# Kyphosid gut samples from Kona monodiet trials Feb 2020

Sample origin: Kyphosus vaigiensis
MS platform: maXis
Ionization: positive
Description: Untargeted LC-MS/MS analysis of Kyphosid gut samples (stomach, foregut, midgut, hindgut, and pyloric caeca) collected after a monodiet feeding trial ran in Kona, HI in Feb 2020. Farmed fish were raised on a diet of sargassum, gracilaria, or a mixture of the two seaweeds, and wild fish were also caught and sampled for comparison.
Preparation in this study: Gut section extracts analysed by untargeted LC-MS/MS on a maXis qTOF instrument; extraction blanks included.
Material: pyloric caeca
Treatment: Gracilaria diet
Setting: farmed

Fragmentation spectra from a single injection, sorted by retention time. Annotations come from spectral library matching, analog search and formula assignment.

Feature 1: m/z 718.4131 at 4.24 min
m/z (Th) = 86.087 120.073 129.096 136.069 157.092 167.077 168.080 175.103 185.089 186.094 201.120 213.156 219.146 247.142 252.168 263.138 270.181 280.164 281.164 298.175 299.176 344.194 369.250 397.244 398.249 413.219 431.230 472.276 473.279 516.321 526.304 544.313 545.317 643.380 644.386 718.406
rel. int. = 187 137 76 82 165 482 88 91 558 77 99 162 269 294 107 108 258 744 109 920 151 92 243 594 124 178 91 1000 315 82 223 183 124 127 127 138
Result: C35H56N7O9+; most likely C35H55N7O9 as [M+H]+. No structure assigned.
Annotated peaks: m/z 718.406 C35H56N7O9+ (precursor); m/z 643.380 C33H51N6O7+; m/z 545.317 C25H45N4O9+; m/z 544.313 C28H42N5O6+; m/z 526.304 C28H40N5O5+; m/z 516.321 C32H42N3O3+; m/z 472.276 C21H38N5O7+; m/z 431.230 C22H31N4O5+; m/z 369.250 C18H33N4O4+; m/z 270.181 C13H24N3O3+; m/z 263.138 C12H17N5O2+•; m/z 219.146 C8H19N4O3+
Chance of each structure for C35H55N7O9 [M+H]+: CC(C)CC(NC(=O)C(CO)NC(=O)C1CCCN1C(=O)C(Cc1ccccc1)NC(=O)C(N)C(C)C)C(=O)NC(C(=O)NCC(=O)O)C(C)C (in silico) (0.14); not listed (0.86)

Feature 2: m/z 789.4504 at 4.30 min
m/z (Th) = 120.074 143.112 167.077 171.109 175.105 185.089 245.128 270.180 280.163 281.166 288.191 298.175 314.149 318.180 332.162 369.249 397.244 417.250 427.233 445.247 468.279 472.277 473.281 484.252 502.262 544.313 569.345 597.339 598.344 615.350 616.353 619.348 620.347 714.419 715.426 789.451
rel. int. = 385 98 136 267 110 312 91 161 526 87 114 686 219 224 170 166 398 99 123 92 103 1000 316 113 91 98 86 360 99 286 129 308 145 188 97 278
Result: C38H61N8O10+; most likely C38H60N8O10 as [M+H]+. No structure assigned.
Annotated peaks: m/z 789.451 C38H61N8O10+ (precursor); m/z 714.419 C36H56N7O8+; m/z 615.350 C31H47N6O7+; m/z 502.262 C20H36N7O8+; m/z 484.252 C20H34N7O7+; m/z 472.277 C21H38N5O7+; m/z 332.162 C18H18N7+; m/z 314.149 C17H20N3O3+; m/z 288.191 C13H26N3O4+; m/z 270.180 C11H22N6O2+•

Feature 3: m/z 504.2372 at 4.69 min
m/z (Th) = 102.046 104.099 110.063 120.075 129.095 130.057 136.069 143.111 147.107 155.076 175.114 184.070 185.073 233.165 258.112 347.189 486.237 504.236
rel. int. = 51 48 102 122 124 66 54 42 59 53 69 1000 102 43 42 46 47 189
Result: Unassigned.

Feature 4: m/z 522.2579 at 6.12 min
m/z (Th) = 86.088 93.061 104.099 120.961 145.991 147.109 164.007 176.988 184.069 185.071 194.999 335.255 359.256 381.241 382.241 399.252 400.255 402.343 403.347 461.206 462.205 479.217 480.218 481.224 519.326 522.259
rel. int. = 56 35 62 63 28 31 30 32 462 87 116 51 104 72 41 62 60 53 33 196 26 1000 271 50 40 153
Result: The ion is C25H42NNaO7P+.
Annotated peaks: m/z 522.259 C25H42NNaO7P+ (precursor); m/z 479.217 C23H37NaO7P+; m/z 461.206 C23H35NaO6P+; m/z 359.256 C21H36NaO3+; m/z 335.255 C19H36NaO3+

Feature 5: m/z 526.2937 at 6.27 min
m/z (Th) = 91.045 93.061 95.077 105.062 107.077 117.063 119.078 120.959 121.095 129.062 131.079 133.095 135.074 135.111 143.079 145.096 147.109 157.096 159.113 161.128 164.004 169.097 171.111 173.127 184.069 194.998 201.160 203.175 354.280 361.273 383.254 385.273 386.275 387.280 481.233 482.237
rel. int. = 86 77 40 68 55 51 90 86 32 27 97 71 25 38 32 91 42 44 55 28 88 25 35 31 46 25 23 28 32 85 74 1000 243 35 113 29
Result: lysophosphatidylethanolamine; LPE 22:6; C27H44NO7P; [M+H]+. Double-bond position and branching are not determined.
Annotated peaks: m/z 385.273 C25H37O3+; m/z 361.273 C23H37O3+

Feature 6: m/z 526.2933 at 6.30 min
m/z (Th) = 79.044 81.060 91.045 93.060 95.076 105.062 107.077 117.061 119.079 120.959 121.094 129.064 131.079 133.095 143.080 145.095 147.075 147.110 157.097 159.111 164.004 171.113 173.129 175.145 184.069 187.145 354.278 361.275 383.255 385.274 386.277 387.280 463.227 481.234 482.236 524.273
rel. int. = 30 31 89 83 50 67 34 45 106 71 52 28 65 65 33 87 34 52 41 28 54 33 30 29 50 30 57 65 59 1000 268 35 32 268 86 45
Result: The ion is C27H45NO7P+.
Annotated peaks: m/z 481.234 C25H38O7P+; m/z 385.274 C25H37O3+; m/z 383.255 C18H40O6P+; m/z 361.275 C23H37O3+

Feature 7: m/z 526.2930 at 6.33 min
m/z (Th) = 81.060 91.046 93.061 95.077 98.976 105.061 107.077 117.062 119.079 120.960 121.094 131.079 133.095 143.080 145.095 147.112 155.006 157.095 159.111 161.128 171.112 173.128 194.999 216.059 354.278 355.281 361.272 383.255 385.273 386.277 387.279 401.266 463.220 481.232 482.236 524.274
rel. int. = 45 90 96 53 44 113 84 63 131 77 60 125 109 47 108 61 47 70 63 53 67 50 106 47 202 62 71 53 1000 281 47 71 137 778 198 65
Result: Level 3: LPE 22:6 | C27H44NO7P | [M+H]+. Double-bond position and branching are not determined.
Annotated peaks: m/z 385.273 C25H37O3+; m/z 383.255 C18H40O6P+

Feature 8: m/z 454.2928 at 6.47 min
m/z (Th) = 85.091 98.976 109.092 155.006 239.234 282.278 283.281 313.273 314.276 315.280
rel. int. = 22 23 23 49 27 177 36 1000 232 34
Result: LPE 16:0, C21H44NO7P, [M+H]+; lysophosphatidylethanolamine by its class-specific fragments. The spectrum gives chain length, not branching or attachment site.
Annotated peaks: m/z 313.273 C19H37O3+

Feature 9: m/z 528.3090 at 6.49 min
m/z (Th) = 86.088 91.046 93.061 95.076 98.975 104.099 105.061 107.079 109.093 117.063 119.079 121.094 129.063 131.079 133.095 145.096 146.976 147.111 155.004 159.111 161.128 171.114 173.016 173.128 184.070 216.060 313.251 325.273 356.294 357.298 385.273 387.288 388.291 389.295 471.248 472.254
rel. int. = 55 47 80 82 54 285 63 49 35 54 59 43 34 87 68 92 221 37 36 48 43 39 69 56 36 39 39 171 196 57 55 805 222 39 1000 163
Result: Fragments are those of a lysophosphatidylethanolamine. Mass fits LPE 22:5, C27H46NO7P, as [M+H]+.
Annotated peaks: m/z 387.288 C25H39O3+; m/z 385.273 C25H37O3+; m/z 356.294 C24H38NO+; m/z 325.273 C20H37O3+

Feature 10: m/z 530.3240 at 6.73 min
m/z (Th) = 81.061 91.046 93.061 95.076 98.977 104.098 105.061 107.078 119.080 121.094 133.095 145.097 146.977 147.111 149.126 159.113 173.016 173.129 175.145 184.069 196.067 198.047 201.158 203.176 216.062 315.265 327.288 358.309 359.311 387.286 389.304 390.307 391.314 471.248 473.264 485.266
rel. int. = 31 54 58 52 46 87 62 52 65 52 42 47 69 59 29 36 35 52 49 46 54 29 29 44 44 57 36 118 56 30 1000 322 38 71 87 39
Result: The ion is C27H49NO7P+.
Annotated peaks: m/z 389.304 C25H41O3+; m/z 216.062 C5H15NO6P+

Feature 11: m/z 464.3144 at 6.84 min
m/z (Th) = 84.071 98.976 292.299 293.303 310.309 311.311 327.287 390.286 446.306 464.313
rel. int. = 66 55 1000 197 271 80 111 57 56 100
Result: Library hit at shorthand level: LPE O-18:2 | C23H46NO6P | [M+H]+.
Annotated peaks: m/z 464.313 C23H47NO6P+ (precursor); m/z 292.299 C20H38N+

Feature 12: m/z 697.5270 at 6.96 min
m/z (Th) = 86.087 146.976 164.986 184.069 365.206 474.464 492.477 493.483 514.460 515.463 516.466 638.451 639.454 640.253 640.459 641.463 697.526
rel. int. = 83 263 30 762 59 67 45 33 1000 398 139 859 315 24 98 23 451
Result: C37H75N2NaO6P+; most likely C37H75N2O6P as [M+Na]+. No structure assigned.
Annotated peaks: m/z 697.526 C37H75N2NaO6P+ (precursor); m/z 638.451 C34H66NNaO6P+; m/z 492.477 C32H62NO2+; m/z 474.464 C30H61NNaO+
